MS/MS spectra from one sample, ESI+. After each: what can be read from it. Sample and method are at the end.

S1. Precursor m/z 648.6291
60.0432	5
95.0846	8 C7H11+
105.0678	6
124.9994	15
131.0854	5 C10H11+
163.1495	6
184.0723	66
185.0739	13
262.2538	41 C18H32N+
262.7820	6
264.2682	52 C18H34N+
265.2687	6
282.2771	15
283.2779	7
331.2610	5 C22H35O2+
396.2646	7
426.3968	9
441.3351	7
464.3813	5
592.3985	11
612.6029	13
613.6018	5
618.6164	11 C41H80NO2+
630.5173	5
630.6177	100 C42H80NO2+
631.2126	4
631.6249	30
648.6213	13 C42H82NO3+ (precursor)
Fragments are those of a ceramide. Mass fits Cer 42:2;O2, C42H81NO3, as [M+H]+. Retention 1.0 min.

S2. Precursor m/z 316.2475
60.0817	20 C3H10N+
85.0286	100 C4H5O2+
87.0320	6
102.0907	27 C5H12NO+
108.0429	5
136.1199	7
144.1018	4 C7H14NO2+
155.1445	7
164.0759	4
207.1121	4
257.1748	10 C14H25O4+
260.1404	9
271.0891	4
316.2491	28 C17H34NO4+ (precursor)
Fragments are those of a acylcarnitine. Mass fits CAR 10:0, C17H33NO4, as [M+H]+. Retention 1.6 min.

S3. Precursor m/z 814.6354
184.0737	100 C5H15NO4P+
185.0764	10
814.6252	63 C46H89NO8P+ (precursor)
Likely formula C46H88NO8P ([M+H]+, ion C46H89NO8P+). Class: Glycerophospholipids. Retention 1.9 min.

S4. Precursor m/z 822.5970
125.0003	6 C2H6O4P+
184.0723	100 C5H15NO4P+
186.0782	7
804.5540	43
805.5554	25
Ion formula C47H85NO8P+; adduct and structure open. Class: Glycerophospholipids. Retention 2.1 min.

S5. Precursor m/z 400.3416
55.0532	3 C4H7+
60.0801	11 C3H10N+
83.0874	14
85.0291	62 C4H5O2+
95.0861	7 C7H11+
99.1148	4
139.1096	8
178.0287	10
239.2323	4
291.1548	6
326.1207	7
340.3557	3
341.2668	24 C20H37O4+
357.2874	3
365.1849	3
400.3422	100 C23H46NO4+ (precursor)
Level 3: CAR 16:0 | C23H45NO4 | [M+H]+. Retention 2.3 min.

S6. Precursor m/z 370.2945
67.0521	4
71.0840	5
74.0949	8
79.0533	16 C6H7+
85.0280	100 C4H5O2+
124.1208	18
144.0995	9
149.1286	8
151.1465	7
165.1277	7 C11H17O+
180.0981	12
191.1843	14
209.1864	12
241.1402	15
311.2206	33 C18H31O4+
370.2958	81 C21H40NO4+ (precursor)
Ion formula C21H40NO4+; adduct and structure open. Retention 2.6 min.

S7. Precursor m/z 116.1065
41.0381	11 C3H5+
44.0498	29 C2H6N+
55.0175	7 C3H3O+
58.0649	100 C3H8N+
59.0729	91
72.0800	17 C4H10N+
73.0849	6
101.0840	5
116.1078	44 C6H14NO+ (precursor)
Ion formula C6H14NO+; adduct and structure open. Retention 2.6 min.
Chance of each structure for C6H14NO [M]+: Acetonyltrimethylammonium, CC(=O)C[N+](C)(C)C (36%); 2-methoxyethenyl(trimethyl)azanium, COC=C[N+](C)(C)C (4%); trimethyl(prop-2-enoxy)azanium, C=CCO[N+](C)(C)C (3%); none of these (57%)

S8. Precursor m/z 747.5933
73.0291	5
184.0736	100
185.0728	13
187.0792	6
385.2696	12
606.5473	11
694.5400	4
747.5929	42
Unassigned. Retention 2.9 min.

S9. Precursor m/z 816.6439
184.0728	100 C5H15NO4P+
185.0751	7
186.0777	5
758.5659	67 C42H81NO8P+
759.5693	14
816.6356	14
Level 3: PC 38:1 | C46H90NO8P | [M+H]+. Retention 3.2 min.

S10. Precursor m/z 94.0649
40.0176	4 C2H2N+
41.0379	1 C3H5+
42.0337	1 C2H4N+
51.0223	1 C4H3+
52.0181	1 C3H2N+
52.0313	7
53.0385	11 C4H5+
65.0383	3 C5H5+
67.0298	10
67.0536	4 C5H7+
68.0504	1 C4H6N+
78.0339	11 C5H4N+
79.0418	13 C5H5N+•
94.0653	100 C6H8N+ (precursor)
Ion formula C6H8N+; adduct and structure open. Class: Pyridines and derivatives. Retention 3.5 min.
Chance of each structure: N-Methylpyridinium, C[n+]1ccccc1 as [M]+ (44%); 2-Methylpyridine, Cc1ccccn1 as [M+H]+ (6%); none of these (50%)

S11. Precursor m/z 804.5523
184.0728	74 C5H15NO4P+
185.0778	4
621.4913	5
745.4720	9
786.5862	4
804.5565	100 C46H79NO8P+ (precursor)
phosphatidylcholine; PC 38:7; C46H78NO8P; [M+H]+. Sum composition; the individual chains are not resolved. Retention 3.6 min.

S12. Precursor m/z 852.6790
184.0734	71 C5H15NO4P+
185.0794	4
794.6000	6
795.6168	4
834.5914	4
852.6807	100 C50H95NO7P+ (precursor)
ether phosphatidylcholine; PC O-42:4; C50H94NO7P; [M+H]+. Retention 3.8 min.

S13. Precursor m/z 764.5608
184.0730	100 C5H15NO4P+
185.0788	7
186.0756	9
623.5004	23
764.5618	58 C44H79NO7P+ (precursor)
Level 3: PC O-36:6 | C44H78NO7P | [M+H]+. Retention 3.9 min.

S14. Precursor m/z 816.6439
184.0726	100 C5H15NO4P+
185.0762	8
186.0769	12
758.5676	21 C42H81NO8P+
759.5712	8
816.6362	56
phosphatidylcholine; PC 38:1; C46H90NO8P; [M+H]+. Sum composition; the individual chains are not resolved. Retention 3.9 min.

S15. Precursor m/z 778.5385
184.0730	100 C5H15NO4P+
185.0793	7
637.5502	5
778.5388	92 C44H77NO8P+ (precursor)
[M+H]+ of PC 36:6, C44H76NO8P (rule-based lipid annotation). Sum composition; the individual chains are not resolved. Retention 4.2 min.

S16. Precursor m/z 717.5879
184.0734	100 C5H15NO4P+
576.5069	7
577.5187	4
717.5920	19 C40H82N2O6P+ (precursor)
sphingomyelin; SM 35:1;O2; C40H81N2O6P; [M+H]+. Only the total of carbons and double bonds is known. Retention 4.8 min.

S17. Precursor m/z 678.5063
184.0727	100 C5H15NO4P+
185.0742	5
678.5071	38 C36H73NO8P+ (precursor)
PC 28:0, C36H72NO8P, [M+H]+; phosphatidylcholine by its class-specific fragments. Retention 5.1 min.

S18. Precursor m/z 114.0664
43.0294	13
44.0503	100 C2H6N+
58.0647	10 C3H8N+
60.0436	8 C2H6NO+
99.0385	4
114.0646	5
Likely formula C4H7N3O ([M+H]+, ion C4H8N3O+). Retention 5.1 min.
Chance of each structure for C4H7N3O [M+H]+: Creatinine, CN1CC(=O)NC1=N (40%); none of these (60%)

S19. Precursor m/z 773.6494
184.0732	100 C5H15NO4P+
756.5531	74
773.6508	20 C44H90N2O6P+ (precursor)
Level 3: SM 39:1;O2 | C44H89N2O6P | [M+H]+. Retention 5.4 min.

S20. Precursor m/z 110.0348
53.0215	6
55.0294	100 C2H3N2+
56.0129	5 C2H2NO+
82.0398	31 C3H4N3+
110.0339	11 C4H4N3O+ (precursor)
Likely formula C4H3N3O ([M+H]+, ion C4H4N3O+). Retention 5.4 min.
Chance of each structure for C4H3N3O [M+H]+: N=C1N=CC=NC1=O (in silico) (8%); N=C1C=NC=NC1=O (in silico) (4%); 4-hydroxy-1H-imidazole-5-carbonitrile, N#Cc1[nH]cnc1O (3%); Imidazooxazole, C1=NC2=NCOC2=N1 (3%); none of these (82%)

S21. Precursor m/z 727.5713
86.0963	8 C5H12N+
104.1043	5
184.0722	100 C5H15NO4P+
337.2738	11 C21H37O3+
339.2920	7
363.2889	8 C23H39O3+
586.5265	8
668.4841	8
727.5702	33 C41H80N2O6P+ (precursor)
SM 36:3;O2, C41H79N2O6P, [M+H]+; sphingomyelin by its class-specific fragments. Retention 5.7 min.

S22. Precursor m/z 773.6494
184.0732	100 C5H15NO4P+
385.2735	17 C25H37O3+
390.2770	6
756.5507	41
773.6512	23 C44H90N2O6P+ (precursor)
Fragments are those of a sphingomyelin. Mass fits SM 39:1;O2, C44H89N2O6P, as [M+H]+. Retention 5.9 min.

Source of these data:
Organism or sample type: Homo sapiens
Instrument: 6545 Q-TOF LC/MS
Sample: dose: 10 uL injection
Data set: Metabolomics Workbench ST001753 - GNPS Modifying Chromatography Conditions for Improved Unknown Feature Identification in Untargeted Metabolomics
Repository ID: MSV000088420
